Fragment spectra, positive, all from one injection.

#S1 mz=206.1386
    75.045:25
    79.055:15
    87.081:34
    91.055:16
    97.065:362 C6H9O+
    115.076:1000 C6H11O2+ (loss of C3H9NO2)
    142.123:23
    146.096:26
    150.102:15
    160.112:23
    174.091:51
    178.085:10
    188.067:12
    188.107:61
    189.113:18
Call: C9H20NO4+; most likely C9H16O4 as [M+NH4]+. No structure assigned. Elutes at 2.9 min.

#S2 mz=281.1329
    93.070:9
    99.044:12 C5H7O2+
    105.070:12
    109.065:9
    119.086:13
    123.080:10
    124.076:9
    131.070:9
    133.101:11
    147.092:204
    157.101:16
    161.096:13
    165.091:9
    171.117:10
    175.112:16
    177.091:10
    189.091:9
    203.105:15 C9H11N6+ (loss of H7NaO3)
    217.086:9
    217.121:16
    221.129:12
    235.145:10
    245.119:12
    249.106:140 C8H14N6NaO2+ (loss of CH4O)
    263.101:13
    263.139:46
    264.125:10
    281.134:1000 C9H18N6NaO3+ precursor
Call: C9H18N6NaO3+; most likely C9H18N6O3 as [M+Na]+. No structure assigned. Another ion of the same compound would help confirm this. Elutes at 2.9 min.

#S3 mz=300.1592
    87.045:21
    89.060:1000
    107.071:21
    133.086:628
    151.097:14
    177.112:172
    183.080:16
    195.123:38
    199.075:16
    215.107:46 C14H15O2+ (loss of C4H7NO)
    225.091:18
    239.149:36
    243.102:31
    282.147:13
    283.175:485
    300.159:930 C18H22NO3+ precursor
Call: Composition C18H22NO3+; not identified further. Elutes at 2.9 min.

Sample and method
Source given for the study: environmental samples
Mass spectrometer: Q Exactive
Preparation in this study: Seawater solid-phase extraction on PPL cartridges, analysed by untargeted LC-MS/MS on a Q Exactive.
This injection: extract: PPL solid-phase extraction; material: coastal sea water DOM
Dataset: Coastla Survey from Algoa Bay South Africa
